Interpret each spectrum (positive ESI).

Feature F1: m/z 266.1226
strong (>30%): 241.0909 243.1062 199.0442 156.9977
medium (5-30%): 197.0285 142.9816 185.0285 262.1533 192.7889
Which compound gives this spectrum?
Unknown. RT = 5.7 min

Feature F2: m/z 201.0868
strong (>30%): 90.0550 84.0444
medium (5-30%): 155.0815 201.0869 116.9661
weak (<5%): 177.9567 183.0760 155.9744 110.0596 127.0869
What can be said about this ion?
Composition C8H13N2O4+; not identified further. Class: Carboxylic acids and derivatives. RT = 6.1 min.
Peaks: 84.0444 = C4H6NO+; 90.0550 = C3H8NO2+; 155.0815 = C7H11N2O2+ (CH2O2 lost); 201.0869 = precursor

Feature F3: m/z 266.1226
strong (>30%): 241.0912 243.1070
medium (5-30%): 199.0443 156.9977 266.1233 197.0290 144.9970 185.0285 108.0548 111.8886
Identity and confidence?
No confident match or formula. RT = 6.3 min

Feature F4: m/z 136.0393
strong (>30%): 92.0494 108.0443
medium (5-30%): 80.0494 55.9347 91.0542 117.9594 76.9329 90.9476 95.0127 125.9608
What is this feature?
Composition C7H6NO2+; not identified further. RT = 6.7 min.
Structure candidates for C7H5NO2 [M+H]+, most likely first: 1H-pyrano[3,2-b]pyrrol-5-one, O=c1ccc2[nH]ccc2o1 (0.13); 2H-pyrano[3,4-c]pyrrol-4-one, O=c1occc2c[nH]cc12 (0.07); O=c1ccc2c[nH]cc2o1 (in silico) (0.06); 1H-pyrano[4,3-b]pyrrol-4-one, O=c1occc2[nH]ccc12 (0.05); something else (0.69)
Peaks: 80.0494 = C5H6N+ (C2O2 lost); 92.0494 = C6H6N+ (CO2 lost); 95.0127 = C5H3O2+ (C2H3N lost); 108.0443 = C6H6NO+ (CO lost)

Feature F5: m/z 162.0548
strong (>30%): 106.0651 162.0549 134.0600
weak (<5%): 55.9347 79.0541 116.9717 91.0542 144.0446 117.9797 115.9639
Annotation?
Composition C9H8NO2+; not identified further. RT = 6.8 min.
Structure candidates for C9H7NO2 [M+H]+, most likely first: 1-Methylisatin, CN1C(=O)C(=O)c2ccccc21 (0.41); Cn1c2occc2c2ccoc21 (0.03); something else (0.56)
Peaks: 106.0651 = C7H8N+ (C2O2 lost); 134.0600 = C8H8NO+ (CO lost); 162.0549 = precursor

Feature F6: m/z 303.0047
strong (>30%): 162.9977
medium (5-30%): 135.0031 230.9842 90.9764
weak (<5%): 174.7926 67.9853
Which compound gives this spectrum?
No confident match or formula. RT = 6.8 min

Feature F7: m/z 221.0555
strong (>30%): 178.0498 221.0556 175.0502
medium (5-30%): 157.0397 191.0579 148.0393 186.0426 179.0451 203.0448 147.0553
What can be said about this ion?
C10H9N2O4+; most likely C10H8N2O4 as [M+H]+. No structure assigned. RT = 6.8 min.
Structure candidates for C10H8N2O4 [M+H]+, most likely first: ON=Cc1ccc(-c2ccc(C=NO)o2)o1 (0.08); N,8-dihydroxy-4-oxo-1H-quinoline-2-carboxamide, O=C(NO)c1cc(=O)c2cccc(O)c2[nH]1 (0.03); something else (0.89)
Peaks: 147.0553 = C8H7N2O+ (C2H2O3 lost); 148.0393 = C8H6NO2+ (C2H3NO2 lost); 157.0397 = C9H5N2O+ (CH2O2 + H2O lost); 175.0502 = C9H7N2O2+ (CH2O2 lost); 178.0498 = C9H8NO3+ (HNCO lost); 179.0451 = C8H7N2O3+ (C2H2O lost); 186.0426 = C10H6N2O2+•; 203.0448 = C10H7N2O3+ (H2O lost); 221.0556 = precursor

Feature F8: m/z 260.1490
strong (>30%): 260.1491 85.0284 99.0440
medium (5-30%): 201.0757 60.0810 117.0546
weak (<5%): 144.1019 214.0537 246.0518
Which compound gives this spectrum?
CAR 5:1;O, C12H21NO5, [M+H]+; acylcarnitine by its class-specific fragments. The places of the oxygens and of any double bond are not determined. RT = 6.8 min.
Peaks: 60.0810 = C3H10N+; 85.0284 = C4H5O2+; 99.0440 = C5H7O2+; 117.0546 = C5H9O3+; 144.1019 = C7H14NO2+; 201.0757 = C9H13O5+ (C3H9N lost); 260.1491 = precursor

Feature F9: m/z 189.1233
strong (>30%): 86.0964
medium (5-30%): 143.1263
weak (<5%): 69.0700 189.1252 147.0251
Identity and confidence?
C8H17N2O3+; most likely C8H16N2O3 as [M+H]+. No structure assigned. Class: Carboxylic acids and derivatives. RT = 6.9 min.
Structure candidates for C8H16N2O3 [M+H]+, most likely first: Gly-Ile, CCC(C)C(NC(=O)CN)C(=O)O (0.12); 3-methyl-2-(methylcarbamoylamino)pentanoic acid, CCC(C)C(NC(=O)NC)C(=O)O (0.03); something else (0.85)
Peaks: 86.0964 = C5H12N+; 189.1252 = precursor

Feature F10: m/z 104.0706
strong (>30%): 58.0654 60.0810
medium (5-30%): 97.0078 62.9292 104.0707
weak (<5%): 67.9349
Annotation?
C4H10NO2+; most likely C4H9NO2 as [M+H]+. No structure assigned. Class: Carboxylic acids and derivatives. RT = 6.9 min.
Structure candidates for C4H9NO2 [M+H]+, most likely first: N-Ethylglycine, CCNCC(=O)O (0.33); Dimethylglycine, CN(C)CC(=O)O (0.11); 2-(dimethylamino)-2-hydroxyacetaldehyde, CN(C)C(O)C=O (0.06); Methyl L-alaninate, COC(=O)C(C)N (0.04); something else (0.46)
Peaks: 58.0654 = C3H8N+ (CH2O2 lost); 60.0810 = C3H10N+ (CO2 lost); 104.0707 = precursor

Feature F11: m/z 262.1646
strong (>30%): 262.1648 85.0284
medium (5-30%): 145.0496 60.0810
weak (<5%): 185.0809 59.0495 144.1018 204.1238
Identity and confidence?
[M+H]+ of CAR 5:0;O, C12H23NO5 (rule-based lipid annotation). Only the carbons, unsaturation and extra oxygens of the chain are known. RT = 7.0 min.
Peaks: 60.0810 = C3H10N+; 85.0284 = C4H5O2+; 145.0496 = C6H9O4+; 185.0809 = C9H13O4+ (C3H11NO lost); 262.1648 = precursor

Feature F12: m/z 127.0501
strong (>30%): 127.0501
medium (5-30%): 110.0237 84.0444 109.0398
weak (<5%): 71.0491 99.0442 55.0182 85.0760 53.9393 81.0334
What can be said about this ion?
[M+H]+ of C5H6N2O2. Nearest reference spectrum Thymine, c1(O)ncc(C)c(O)n1; the fit is partial, so an isomer is as likely. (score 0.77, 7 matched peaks). RT = 7.0 min.
Peaks: 84.0444 = C4H6NO+ (HNCO lost); 109.0398 = C5H5N2O+ (H2O lost); 110.0237 = C5H4NO2+ (NH3 lost); 127.0501 = precursor

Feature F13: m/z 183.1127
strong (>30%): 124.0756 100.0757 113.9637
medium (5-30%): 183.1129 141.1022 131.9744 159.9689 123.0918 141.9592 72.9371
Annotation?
Composition C9H15N2O2+; not identified further. RT = 7.1 min.
Structure candidates for C9H14N2O2 [M+H]+, most likely first: CC(=O)NCCCN1CC=CC1=O (in silico) (0.09); CC#CC(=O)NCCCNC(C)=O (in silico) (0.04); something else (0.87)
Peaks: 100.0757 = C5H10NO+ (C4H5NO lost); 123.0918 = C7H11N2+ (C2H4O2 lost); 124.0756 = C7H10NO+ (C2H5NO lost); 141.1022 = C7H13N2O+ (C2H2O lost); 183.1129 = precursor

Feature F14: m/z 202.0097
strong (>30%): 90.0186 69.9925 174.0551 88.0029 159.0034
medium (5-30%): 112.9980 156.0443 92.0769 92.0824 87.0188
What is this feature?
C5H4N3O6+; most likely C5H3N3O6 as [M+H]+. No structure assigned. RT = 7.1 min.
Structure candidates for C5H3N3O6 [M+H]+, most likely first: O=C(O)C(=O)n1c(=O)[nH]c(=O)[nH]c1=O (in silico) (0.17); 5-nitro-2,4-dioxo-1H-pyrimidine-6-carboxylic acid, O=C(O)c1[nH]c(=O)[nH]c(=O)c1[N+](=O)[O-] (0.08); 3-carbamoyl-2,4,5-trioxoimidazolidine-1-carboxylic acid, NC(=O)N1C(=O)C(=O)N(C(=O)O)C1=O (0.05); something else (0.70)
Peaks: 69.9925 = C2NO2+; 87.0188 = C2H3N2O2+; 88.0029 = C2H2NO3+; 90.0186 = C2H4NO3+; 112.9980 = C3HN2O3+ (C2H3NO3 lost); 159.0034 = C4H3N2O5+ (HNCO lost)

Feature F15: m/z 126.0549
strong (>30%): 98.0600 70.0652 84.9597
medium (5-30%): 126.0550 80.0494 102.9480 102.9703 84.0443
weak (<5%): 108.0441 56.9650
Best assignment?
Composition C6H8NO2+; not identified further. RT = 7.2 min.
Peaks: 70.0652 = C4H8N+ (C2O2 lost); 80.0494 = C5H6N+ (CH2O2 lost); 84.0443 = C4H6NO+ (C2H2O lost); 98.0600 = C5H8NO+ (CO lost); 108.0441 = C6H6NO+ (H2O lost); 126.0550 = precursor

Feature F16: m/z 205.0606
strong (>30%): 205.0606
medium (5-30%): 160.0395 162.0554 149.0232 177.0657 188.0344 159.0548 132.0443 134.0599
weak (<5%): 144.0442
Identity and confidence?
C10H9N2O3+; most likely C10H8N2O3 as [M+H]+. No structure assigned. RT = 7.2 min.
Peaks: 132.0443 = C8H6NO+ (C2H3NO2 lost); 134.0599 = C8H8NO+ (C2HNO2 lost); 144.0442 = C9H6NO+ (CH3NO2 lost); 149.0232 = C8H5O3+ (C2H4N2 lost); 159.0548 = C9H7N2O+ (CH2O2 lost); 160.0395 = C9H6NO2+ (CH3NO lost); 162.0554 = C9H8NO2+ (HNCO lost); 177.0657 = C9H9N2O2+ (CO lost); 188.0344 = C10H6NO3+ (NH3 lost); 205.0606 = precursor

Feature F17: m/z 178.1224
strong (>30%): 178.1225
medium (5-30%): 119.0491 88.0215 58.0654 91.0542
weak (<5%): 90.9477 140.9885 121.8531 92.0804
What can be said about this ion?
Composition C11H16NO+; not identified further. RT = 7.2 min.
Structure candidates for C11H16NO [M]+, most likely first: (3-formylphenyl)methyl-trimethylazanium, C[N+](C)(C)Cc1cccc(C=O)c1 (0.34); (2-formylphenyl)methyl-trimethylazanium, C[N+](C)(C)Cc1ccccc1C=O (0.27); trimethyl(phenacyl)azanium, C[N+](C)(C)CC(=O)c1ccccc1 (0.16); (4-formylphenyl)methyl-trimethylazanium, C[N+](C)(C)Cc1ccc(C=O)cc1 (0.04); something else (0.19)
Peaks: 58.0654 = C3H8N+; 91.0542 = C7H7+ (C4H9NO lost); 119.0491 = C8H7O+ (C3H9N lost); 178.1225 = precursor

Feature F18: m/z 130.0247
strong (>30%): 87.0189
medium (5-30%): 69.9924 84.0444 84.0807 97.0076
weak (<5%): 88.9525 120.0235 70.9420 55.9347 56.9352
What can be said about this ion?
C3H4N3O3+; most likely C3H3N3O3 as [M+H]+. No structure assigned. Class: Triazines. RT = 7.3 min.
Structure candidates for C3H3N3O3 [M+H]+, most likely first: Cyanuric acid, Oc1nc(O)nc(O)n1 (0.42); something else (0.58)
Peaks: 69.9924 = C2NO2+ (CH4N2O lost); 87.0189 = C2H3N2O2+ (HNCO lost)

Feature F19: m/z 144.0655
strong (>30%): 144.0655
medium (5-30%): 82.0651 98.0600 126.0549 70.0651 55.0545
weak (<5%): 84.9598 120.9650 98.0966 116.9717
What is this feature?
C6H10NO3+; most likely C6H9NO3 as [M+H]+. No structure assigned. RT = 7.3 min.
Peaks: 55.0545 = C4H7+ (C2H3NO3 lost); 70.0651 = C4H8N+ (C2H2O3 lost); 82.0651 = C5H8N+ (CH2O3 lost); 98.0600 = C5H8NO+ (CH2O2 lost); 126.0549 = C6H8NO2+ (H2O lost); 144.0655 = precursor

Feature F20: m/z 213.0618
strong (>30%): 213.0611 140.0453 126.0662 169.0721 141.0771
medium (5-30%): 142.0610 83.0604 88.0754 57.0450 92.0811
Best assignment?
C7H9N4O4+; most likely C7H8N4O4 as [M+H]+. No structure assigned. RT = 7.3 min.
Peaks: 57.0450 = C2H5N2+; 83.0604 = C4H7N2+; 126.0662 = C5H8N3O+ (C2HNO3 lost); 140.0453 = C5H6N3O2+ (C2H3NO2 lost); 141.0771 = C5H9N4O+ (C2O3 lost); 142.0610 = C5H8N3O2+ (C2HNO2 lost); 169.0721 = C6H9N4O2+ (CO2 lost); 213.0611 = precursor

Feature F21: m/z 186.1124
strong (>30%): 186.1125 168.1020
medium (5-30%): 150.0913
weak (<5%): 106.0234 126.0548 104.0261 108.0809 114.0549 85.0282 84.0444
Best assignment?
Composition C9H16NO3+; not identified further. RT = 7.3 min.
Structure candidates for C9H15NO3 [M+H]+, most likely first: Ecgonine, CN1C2CCC1C(C(=O)O)C(O)C2 (0.29); 10-azabicyclo[4.3.1]dec-3-ene-7,8,9-triol, OC1C2CC=CCC(N2)C(O)C1O (0.07); prima-1, O=C1C2CCN(CC2)C1(CO)CO (0.05); something else (0.59)
Peaks: 84.0444 = C4H6NO+; 85.0282 = C4H5O2+; 108.0809 = C7H10N+ (C2H6O3 lost); 114.0549 = C5H8NO2+ (C4H8O lost); 126.0548 = C6H8NO2+ (C3H8O lost); 150.0913 = C9H12NO+ (2 H2O lost); 168.1020 = C9H14NO2+ (H2O lost); 186.1125 = precursor

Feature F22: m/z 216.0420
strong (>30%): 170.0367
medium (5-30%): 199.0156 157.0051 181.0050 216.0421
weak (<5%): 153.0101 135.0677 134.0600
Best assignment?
Level 2: 3-Chlorotyrosine | C9H10ClNO3 | [M+H]+ | NC(Cc1ccc(O)c(Cl)c1)C(=O)O. Class: Organic acids and derivatives > Carboxylic acids and derivatives. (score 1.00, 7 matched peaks). RT = 7.3 min.
Peaks: 134.0600 = C8H8NO+ (CH3ClO2 lost); 153.0101 = C8H6ClO+ (CH5NO2 lost); 157.0051 = C7H6ClO2+ (C2H5NO lost); 170.0367 = C8H9ClNO+ (CH2O2 lost); 181.0050 = C9H6ClO2+ (H2O + NH3 lost); 199.0156 = C9H8ClO3+ (NH3 lost); 216.0421 = precursor

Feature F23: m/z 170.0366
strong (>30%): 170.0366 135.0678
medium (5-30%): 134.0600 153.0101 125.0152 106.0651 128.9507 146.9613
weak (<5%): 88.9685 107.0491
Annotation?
Composition C8H9ClNO+; not identified further. May be an in-source fragment. RT = 7.3 min.
Peaks: 106.0651 = C7H8N+ (CHClO lost); 125.0152 = C7H6Cl+ (CH3NO lost); 134.0600 = C8H8NO+ (HCl lost); 135.0678 = C8H9NO+•; 153.0101 = C8H6ClO+ (NH3 lost); 170.0366 = precursor

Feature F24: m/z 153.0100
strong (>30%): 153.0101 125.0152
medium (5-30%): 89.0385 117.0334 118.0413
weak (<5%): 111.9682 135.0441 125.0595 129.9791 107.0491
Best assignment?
Composition C8H6ClO+; not identified further. RT = 7.3 min.
Peaks: 89.0385 = C7H5+ (CHClO lost); 117.0334 = C8H5O+ (HCl lost); 118.0413 = C8H6O+•; 125.0152 = C7H6Cl+ (CO lost); 153.0101 = precursor

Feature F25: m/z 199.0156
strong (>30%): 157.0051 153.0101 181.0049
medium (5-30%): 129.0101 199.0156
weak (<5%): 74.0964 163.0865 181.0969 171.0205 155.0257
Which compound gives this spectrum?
Composition C9H8ClO3+; not identified further. RT = 7.3 min.
Peaks: 129.0101 = C6H6ClO+ (C3H2O2 lost); 153.0101 = C8H6ClO+ (CH2O2 lost); 157.0051 = C7H6ClO2+ (C2H2O lost); 181.0049 = C9H6ClO2+ (H2O lost); 199.0156 = precursor

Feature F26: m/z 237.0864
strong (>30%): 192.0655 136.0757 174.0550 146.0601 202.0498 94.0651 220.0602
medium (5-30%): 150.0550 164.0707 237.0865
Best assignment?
[M+H]+ of Formylkynurenine (C11H12N2O4); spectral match. NC(CC(=O)c1ccccc1NC=O)C(=O)O. RT = 7.4 min.
Peaks: 94.0651 = C6H8N+; 136.0757 = C8H10NO+; 146.0601 = C9H8NO+ (C2H5NO3 lost); 150.0550 = C8H8NO2+ (*C(=O)c1ccccc1NC=O); 164.0707 = C9H10NO2+ (*CC(=O)c1ccccc1NC=O); 174.0550 = C10H8NO2+ (CH5NO2 lost); 192.0655 = C10H10NO3+ (CH3NO lost); 202.0498 = C11H8NO3+ (H2O + NH3 lost); 220.0602 = C11H10NO4+ (NH3 lost); 237.0865 = precursor

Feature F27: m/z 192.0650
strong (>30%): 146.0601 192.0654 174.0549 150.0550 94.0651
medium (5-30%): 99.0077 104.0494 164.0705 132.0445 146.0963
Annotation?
Composition C10H10NO3+; not identified further. May be an in-source fragment. RT = 7.4 min.
Peaks: 94.0651 = C6H8N+ (C4H2O3 lost); 99.0077 = C4H3O3+ (C6H7N lost); 104.0494 = C7H6N+ (C3H4O3 lost); 132.0445 = C8H6NO+ (C2H4O2 lost); 146.0601 = C9H8NO+ (CH2O2 lost); 150.0550 = C8H8NO2+ (C2H2O lost); 164.0705 = C9H10NO2+ (CO lost); 174.0549 = C10H8NO2+ (H2O lost); 192.0654 = precursor

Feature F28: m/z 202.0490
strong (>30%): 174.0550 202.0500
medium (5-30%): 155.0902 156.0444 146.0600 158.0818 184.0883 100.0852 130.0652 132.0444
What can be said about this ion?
Composition C11H8NO3+; not identified further. May be an in-source fragment. RT = 7.4 min.
Peaks: 130.0652 = C9H8N+ (C2O3 lost); 132.0444 = C8H6NO+ (C3H2O2 lost); 146.0600 = C9H8NO+ (C2O2 lost); 156.0444 = C10H6NO+ (CH2O2 lost); 174.0550 = C10H8NO2+ (CO lost); 202.0500 = precursor

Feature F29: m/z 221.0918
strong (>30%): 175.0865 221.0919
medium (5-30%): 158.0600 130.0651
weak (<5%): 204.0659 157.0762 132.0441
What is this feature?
C11H13N2O3+; most likely C11H12N2O3 as [M+H]+. No structure assigned. Class: Indoles and derivatives. RT = 7.5 min.
Structure candidates for C11H12N2O3 [M+H]+, most likely first: Oxindolylalanine, NC(CC1C(=O)Nc2ccccc21)C(=O)O (0.59); O=C(O)C1CC2c3ccccc3NOC2N1 (0.04); 2-(3-amino-2-oxo-3,4-dihydro-1H-quinolin-4-yl)acetic acid, NC1C(=O)Nc2ccccc2C1CC(=O)O (0.04); O=C(O)C1CC2(O)c3ccccc3NC2N1 (0.03); something else (0.30)
Peaks: 130.0651 = C9H8N+ (C2H5NO3 lost); 158.0600 = C10H8NO+ (CH5NO2 lost); 175.0865 = C10H11N2O+ (CH2O2 lost); 204.0659 = C11H10NO3+ (NH3 lost); 221.0919 = precursor

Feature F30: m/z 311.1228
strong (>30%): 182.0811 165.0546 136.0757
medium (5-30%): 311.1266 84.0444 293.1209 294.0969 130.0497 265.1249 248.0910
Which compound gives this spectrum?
[M+H]+ of Glutamyltyrosine (C14H18N2O6); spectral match. NC(CCC(O)=NC(Cc1ccc(O)cc1)C(=O)O)C(=O)O. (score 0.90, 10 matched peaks). RT = 7.5 min.
Peaks: 84.0444 = C4H6NO+; 130.0497 = C5H8NO3+; 136.0757 = C8H10NO+ tyrosine immonium; 165.0546 = C9H9O3+ (*C(Cc1ccc(O)cc1)C(=O)O); 182.0811 = C9H12NO3+; 248.0910 = C13H14NO4+ (CH5NO2 lost); 294.0969 = C14H16NO6+ (NH3 lost); 311.1266 = precursor

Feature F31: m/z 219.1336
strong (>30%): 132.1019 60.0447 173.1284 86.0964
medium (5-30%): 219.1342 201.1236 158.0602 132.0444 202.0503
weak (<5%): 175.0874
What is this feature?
[M+H]+, C9H18N2O4, CC(C)CC(NC(=O)C(N)CO)C(=O)O, Serylleucine [level 2] A positional isomer or stereoisomer could give the same spectrum. (Organic acids and derivatives > Carboxylic acids and derivatives). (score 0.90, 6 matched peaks). RT = 7.6 min.
Peaks: 60.0447 = C2H6NO+; 86.0964 = C5H12N+; 132.1019 = C6H14NO2+ (C3H5NO2 lost); 173.1284 = C8H17N2O2+ (CH2O2 lost); 201.1236 = C9H17N2O3+ (H2O lost); 219.1342 = precursor

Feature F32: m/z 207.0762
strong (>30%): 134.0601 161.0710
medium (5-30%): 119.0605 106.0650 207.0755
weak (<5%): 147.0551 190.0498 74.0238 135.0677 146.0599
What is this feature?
C10H11N2O3+; most likely C10H10N2O3 as [M+H]+. No structure assigned. RT = 7.6 min.
Structure candidates for C10H10N2O3 [M+H]+, most likely first: 2-amino-3-(2,1-benzoxazol-3-yl)propanoic acid, NC(Cc1onc2ccccc12)C(=O)O (0.50); something else (0.50)
Peaks: 106.0650 = C7H8N+; 119.0605 = C7H7N2+ (C3H4O3 lost); 134.0601 = C8H8NO+ (C2H3NO2 lost); 161.0710 = C9H9N2O+ (CH2O2 lost); 207.0755 = precursor

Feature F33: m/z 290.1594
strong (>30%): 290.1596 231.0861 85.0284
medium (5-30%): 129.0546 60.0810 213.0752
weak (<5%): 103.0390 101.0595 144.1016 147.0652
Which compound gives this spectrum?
acylcarnitine; CAR 6:1;O2; C13H23NO6; [M+H]+. RT = 7.6 min.
Peaks: 60.0810 = C3H10N+; 85.0284 = C4H5O2+; 101.0595 = C5H9O2+; 103.0390 = C4H7O3+; 129.0546 = C6H9O3+; 144.1016 = C7H14NO2+; 147.0652 = C6H11O4+; 213.0752 = C10H13O5+ (C3H11NO lost); 231.0861 = C10H15O6+ (C3H9N lost); 290.1596 = precursor

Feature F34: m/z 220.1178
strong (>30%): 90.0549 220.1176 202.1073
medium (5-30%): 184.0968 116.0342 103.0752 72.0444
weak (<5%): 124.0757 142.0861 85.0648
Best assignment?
pantothenic acid, C9H17NO5, [M+H]+, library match (level 2). SMILES CC(C)(CO)C(O)C(=O)NCCC(=O)O. Class: Organooxygen compounds. RT = 7.7 min.
Peaks: 72.0444 = C3H6NO+; 85.0648 = C5H9O+; 90.0549 = C3H8NO2+; 103.0752 = C5H11O2+ (*C(O)C(C)(C)CO); 116.0342 = C4H6NO3+ (*C(=O)NCCC(=O)O); 124.0757 = C7H10NO+ (C2H8O4 lost); 142.0861 = C7H12NO2+ (C2H6O3 lost); 184.0968 = C9H14NO3+ (2 H2O lost); 202.1073 = C9H16NO4+ (H2O lost); 220.1176 = precursor

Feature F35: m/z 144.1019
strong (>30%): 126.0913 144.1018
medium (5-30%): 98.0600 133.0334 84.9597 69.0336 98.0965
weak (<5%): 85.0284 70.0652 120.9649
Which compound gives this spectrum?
Composition C7H14NO2+; not identified further. RT = 7.7 min.
Peaks: 69.0336 = C4H5O+ (C3H9NO lost); 98.0600 = C5H8NO+ (C2H6O lost); 98.0965 = C6H12N+ (CH2O2 lost); 126.0913 = C7H12NO+ (H2O lost); 144.1018 = precursor

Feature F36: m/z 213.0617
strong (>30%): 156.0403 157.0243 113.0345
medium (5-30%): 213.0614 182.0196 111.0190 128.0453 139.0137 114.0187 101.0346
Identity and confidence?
Composition C7H9N4O4+; not identified further. RT = 7.8 min.
Peaks: 101.0346 = C3H5N2O2+; 111.0190 = C4H3N2O2+; 113.0345 = C4H5N2O2+; 114.0187 = C4H4NO3+ (C3H5N3O lost); 128.0453 = C4H6N3O2+ (C3H3NO2 lost); 139.0137 = C5H3N2O3+ (C2H6N2O lost); 156.0403 = C5H6N3O3+ (C2H3NO lost); 157.0243 = C5H5N2O4+ (C2H4N2 lost); 182.0196 = C6H4N3O4+ (CH5N lost); 213.0614 = precursor

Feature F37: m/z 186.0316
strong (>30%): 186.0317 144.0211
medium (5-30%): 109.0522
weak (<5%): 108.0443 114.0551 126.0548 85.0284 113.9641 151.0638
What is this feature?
C8H9ClNO2+; most likely C8H8ClNO2 as [M+H]+. No structure assigned. RT = 7.8 min.
Structure candidates for C8H8ClNO2 [M+H]+, most likely first: N-(3-chloro-4-hydroxyphenyl)acetamide, CC(=O)Nc1ccc(O)c(Cl)c1 (0.26); something else (0.74)
Peaks: 85.0284 = C4H5O2+; 108.0443 = C6H6NO+ (C2H3ClO lost); 109.0522 = C6H7NO+•; 114.0551 = C5H8NO2+ (C3HCl lost); 126.0548 = C6H8NO2+ (C2HCl lost); 144.0211 = C6H7ClNO+ (C2H2O lost); 186.0317 = precursor

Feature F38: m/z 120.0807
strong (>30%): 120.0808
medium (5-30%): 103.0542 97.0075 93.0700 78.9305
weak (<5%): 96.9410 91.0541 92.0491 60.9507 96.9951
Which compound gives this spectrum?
Composition C8H10N+; not identified further. RT = 7.8 min.
Peaks: 91.0541 = C7H7+ (CH3N lost); 92.0491 = C6H6N+ (C2H4 lost); 93.0700 = C7H9+ (HCN lost); 103.0542 = C8H7+ (NH3 lost); 120.0808 = precursor

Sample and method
Organism: Homo sapiens
Method: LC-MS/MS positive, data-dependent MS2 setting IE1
Material: serum
Dataset: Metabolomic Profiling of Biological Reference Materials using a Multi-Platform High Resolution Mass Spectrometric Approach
Keywords: Metabolomics, Biofluid
Accession: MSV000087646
